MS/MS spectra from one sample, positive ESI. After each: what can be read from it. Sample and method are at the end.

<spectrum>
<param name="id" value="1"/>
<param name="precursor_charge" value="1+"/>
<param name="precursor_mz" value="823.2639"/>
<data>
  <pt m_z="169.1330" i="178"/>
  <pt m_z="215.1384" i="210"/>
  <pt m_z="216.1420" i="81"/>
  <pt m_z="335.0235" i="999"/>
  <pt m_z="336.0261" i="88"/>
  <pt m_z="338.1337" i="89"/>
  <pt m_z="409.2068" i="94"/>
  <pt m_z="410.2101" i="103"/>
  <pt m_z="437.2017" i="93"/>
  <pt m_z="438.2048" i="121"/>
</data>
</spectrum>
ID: No confident match or formula. Retention 539 s.

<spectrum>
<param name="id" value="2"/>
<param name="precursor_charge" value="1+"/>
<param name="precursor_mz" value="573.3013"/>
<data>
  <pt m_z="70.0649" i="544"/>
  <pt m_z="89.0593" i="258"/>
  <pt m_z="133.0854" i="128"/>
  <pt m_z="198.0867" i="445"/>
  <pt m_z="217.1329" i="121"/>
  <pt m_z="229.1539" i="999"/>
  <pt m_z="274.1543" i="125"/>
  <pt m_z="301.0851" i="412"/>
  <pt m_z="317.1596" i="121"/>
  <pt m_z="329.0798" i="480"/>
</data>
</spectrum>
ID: C28H41N6O7+; most likely C28H40N6O7 as [M+H]+. No structure assigned. Retention 542 s.
Peaks: 70.0649 C4H8N+ | 198.0867 C8H12N3O3+ | 217.1329 C13H17N2O+ | 229.1539 C11H21N2O3+ | 274.1543 C15H20N3O2+ | 301.0851 C20H13O3+ | 317.1596 C16H21N4O3+

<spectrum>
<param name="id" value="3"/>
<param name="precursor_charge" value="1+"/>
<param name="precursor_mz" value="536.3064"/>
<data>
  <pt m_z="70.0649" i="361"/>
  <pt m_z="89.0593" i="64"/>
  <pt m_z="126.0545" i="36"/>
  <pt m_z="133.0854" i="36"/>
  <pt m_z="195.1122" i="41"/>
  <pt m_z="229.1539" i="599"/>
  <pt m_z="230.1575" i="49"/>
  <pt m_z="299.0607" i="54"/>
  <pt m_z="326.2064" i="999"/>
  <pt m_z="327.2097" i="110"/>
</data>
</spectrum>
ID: C26H42N5O7+; most likely C26H41N5O7 as [M+H]+. No structure assigned. Retention 538 s.
Chance of each structure for C26H41N5O7 [M+H]+: CC(C)CC(NC(=O)C1CCCN1C(=O)C1CCCN1C(=O)C(NC(=O)C1CCC(=O)N1)C(C)C)C(=O)O (in silico): 0.08 | CCC(C)C(NC(=O)C1CCCN1C(=O)C1CCCN1C(=O)C(NC(=O)C1CCC(=O)N1)C(C)C)C(=O)O (in silico): 0.05 | something else: 0.87
Peaks: 70.0649 C4H8N+ | 195.1122 C10H15N2O2+ | 229.1539 C11H21N2O3+ | 299.0607 C10H11N4O7+ | 326.2064 C16H28N3O4+

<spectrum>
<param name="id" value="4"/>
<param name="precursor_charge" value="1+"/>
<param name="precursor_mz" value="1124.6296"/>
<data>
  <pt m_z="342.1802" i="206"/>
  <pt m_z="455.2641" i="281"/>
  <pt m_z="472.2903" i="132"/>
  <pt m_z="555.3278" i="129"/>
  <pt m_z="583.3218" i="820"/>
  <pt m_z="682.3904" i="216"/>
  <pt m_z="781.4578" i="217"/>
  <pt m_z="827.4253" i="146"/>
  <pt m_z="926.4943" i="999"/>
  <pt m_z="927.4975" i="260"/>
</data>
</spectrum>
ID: Unassigned. Retention 541 s.

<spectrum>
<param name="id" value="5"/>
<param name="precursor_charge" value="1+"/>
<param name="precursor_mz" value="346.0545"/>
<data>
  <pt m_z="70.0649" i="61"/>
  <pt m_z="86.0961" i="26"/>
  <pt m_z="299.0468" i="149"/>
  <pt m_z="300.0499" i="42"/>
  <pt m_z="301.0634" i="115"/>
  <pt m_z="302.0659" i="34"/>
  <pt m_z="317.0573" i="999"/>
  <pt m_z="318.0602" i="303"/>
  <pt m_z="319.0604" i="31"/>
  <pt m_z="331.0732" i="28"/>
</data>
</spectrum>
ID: No annotation. Retention 544 s.

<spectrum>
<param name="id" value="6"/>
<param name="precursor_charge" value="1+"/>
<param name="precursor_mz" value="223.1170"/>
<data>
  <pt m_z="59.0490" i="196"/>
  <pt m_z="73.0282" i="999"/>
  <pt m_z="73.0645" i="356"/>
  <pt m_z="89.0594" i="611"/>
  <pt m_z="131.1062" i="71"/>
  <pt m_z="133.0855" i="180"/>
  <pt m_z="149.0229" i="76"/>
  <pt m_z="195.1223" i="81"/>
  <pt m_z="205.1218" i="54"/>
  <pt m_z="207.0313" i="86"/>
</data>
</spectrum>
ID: C9H19O6+; most likely C9H18O6 as [M+H]+. No structure assigned. Retention 539 s.
Chance of each structure for C9H18O6 [M+H]+: 2-[2-[2-(2-hydroxyethoxy)ethoxy]ethoxy]ethyl formate, O=COCCOCCOCCOCCO: 0.50 | something else: 0.50
Peaks: 59.0490 C3H7O+ | 73.0282 C3H5O2+ | 73.0645 C4H9O+ | 89.0594 C4H9O2+ | 131.1062 C7H15O2+ (loss of C2H4O4) | 133.0855 C6H13O3+ (loss of C3H6O3) | 195.1223 C8H19O5+ (loss of CO)

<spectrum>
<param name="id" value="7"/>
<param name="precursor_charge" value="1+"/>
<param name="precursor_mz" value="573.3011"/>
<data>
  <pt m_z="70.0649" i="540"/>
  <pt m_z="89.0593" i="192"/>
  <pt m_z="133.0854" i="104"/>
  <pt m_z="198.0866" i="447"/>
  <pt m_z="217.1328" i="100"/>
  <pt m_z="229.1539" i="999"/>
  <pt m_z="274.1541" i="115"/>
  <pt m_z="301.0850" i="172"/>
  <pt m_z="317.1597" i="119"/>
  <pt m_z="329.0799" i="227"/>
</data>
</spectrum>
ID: C28H41N6O7+; most likely C28H40N6O7 as [M+H]+. No structure assigned. Retention 544 s.
Peaks: 70.0649 C4H8N+ | 198.0866 C8H12N3O3+ | 217.1328 C13H17N2O+ | 229.1539 C11H21N2O3+ | 274.1541 C15H20N3O2+ | 301.0850 C20H13O3+ | 317.1597 C16H21N4O3+

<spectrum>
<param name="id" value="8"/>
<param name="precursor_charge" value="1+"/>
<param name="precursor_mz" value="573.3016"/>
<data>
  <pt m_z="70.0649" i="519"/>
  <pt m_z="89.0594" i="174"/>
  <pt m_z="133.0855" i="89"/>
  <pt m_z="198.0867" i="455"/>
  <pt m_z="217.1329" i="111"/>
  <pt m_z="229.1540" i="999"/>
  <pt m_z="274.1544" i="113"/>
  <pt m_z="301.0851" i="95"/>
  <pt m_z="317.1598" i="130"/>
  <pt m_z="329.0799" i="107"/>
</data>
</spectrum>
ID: C28H41N6O7+; most likely C28H40N6O7 as [M+H]+. No structure assigned. Retention 546 s.
Peaks: 70.0649 C4H8N+ | 198.0867 C8H12N3O3+ | 217.1329 C13H17N2O+ | 229.1540 C11H21N2O3+ | 274.1544 C15H20N3O2+ | 301.0851 C20H13O3+ | 317.1598 C16H21N4O3+

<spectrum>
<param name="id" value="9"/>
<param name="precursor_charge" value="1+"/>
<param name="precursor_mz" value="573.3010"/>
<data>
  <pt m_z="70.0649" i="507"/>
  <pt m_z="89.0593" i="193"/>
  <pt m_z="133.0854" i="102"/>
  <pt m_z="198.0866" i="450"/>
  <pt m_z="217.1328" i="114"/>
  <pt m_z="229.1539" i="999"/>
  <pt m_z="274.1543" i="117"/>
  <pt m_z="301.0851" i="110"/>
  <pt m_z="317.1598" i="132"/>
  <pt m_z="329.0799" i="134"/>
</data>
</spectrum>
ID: C28H41N6O7+; most likely C28H40N6O7 as [M+H]+. No structure assigned. Retention 545 s.
Peaks: 70.0649 C4H8N+ | 198.0866 C8H12N3O3+ | 217.1328 C13H17N2O+ | 229.1539 C11H21N2O3+ | 274.1543 C15H20N3O2+ | 301.0851 C20H13O3+ | 317.1598 C16H21N4O3+

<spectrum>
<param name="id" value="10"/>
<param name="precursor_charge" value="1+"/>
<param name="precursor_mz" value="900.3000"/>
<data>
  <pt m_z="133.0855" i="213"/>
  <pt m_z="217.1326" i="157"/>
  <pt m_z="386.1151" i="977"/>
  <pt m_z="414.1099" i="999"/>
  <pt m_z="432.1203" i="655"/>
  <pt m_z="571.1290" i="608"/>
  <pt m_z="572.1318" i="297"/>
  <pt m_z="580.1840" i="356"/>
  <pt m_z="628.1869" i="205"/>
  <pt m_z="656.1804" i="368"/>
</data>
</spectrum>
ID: No annotation. Retention 539 s.

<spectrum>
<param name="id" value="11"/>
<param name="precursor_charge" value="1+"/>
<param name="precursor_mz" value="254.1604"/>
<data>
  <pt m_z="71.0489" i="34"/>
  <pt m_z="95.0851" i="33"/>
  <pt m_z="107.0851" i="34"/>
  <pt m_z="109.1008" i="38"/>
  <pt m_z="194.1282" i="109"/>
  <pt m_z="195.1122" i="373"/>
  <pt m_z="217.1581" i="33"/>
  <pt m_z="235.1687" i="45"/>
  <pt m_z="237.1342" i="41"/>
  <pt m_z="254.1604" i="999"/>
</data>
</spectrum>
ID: Level 4: C11H20N5O2+. Retention 543 s.
Peaks: 71.0489 C4H7O+ | 95.0851 C7H11+ | 107.0851 C8H11+ | 109.1008 C8H13+ | 194.1282 C10H16N3O+ (loss of CH4N2O) | 195.1122 C10H15N2O2+ (loss of CH5N3) | 237.1342 C11H17N4O2+ (loss of NH3) | 254.1604 C11H20N5O2+ (precursor)

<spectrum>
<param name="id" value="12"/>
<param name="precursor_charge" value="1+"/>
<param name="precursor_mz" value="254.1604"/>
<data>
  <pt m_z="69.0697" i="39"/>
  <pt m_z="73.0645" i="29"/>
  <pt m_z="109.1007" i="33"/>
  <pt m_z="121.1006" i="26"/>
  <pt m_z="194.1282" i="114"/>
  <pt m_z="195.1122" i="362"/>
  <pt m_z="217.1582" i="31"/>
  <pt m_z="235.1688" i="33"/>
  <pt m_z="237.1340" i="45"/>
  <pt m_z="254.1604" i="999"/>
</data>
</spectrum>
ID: Precursor ion composition C11H20N5O2+; no structure assigned. Retention 541 s.
Peaks: 69.0697 C5H9+ | 73.0645 C4H9O+ | 109.1007 C8H13+ | 194.1282 C10H16N3O+ (loss of CH4N2O) | 195.1122 C10H15N2O2+ (loss of CH5N3) | 237.1340 C11H17N4O2+ (loss of NH3) | 254.1604 C11H20N5O2+ (precursor)

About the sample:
Organism or sample type: Archangium primigenium
Mass spectrometer: Orbitrap Fusion
This injection: method: Orbitrap Fusion
Title: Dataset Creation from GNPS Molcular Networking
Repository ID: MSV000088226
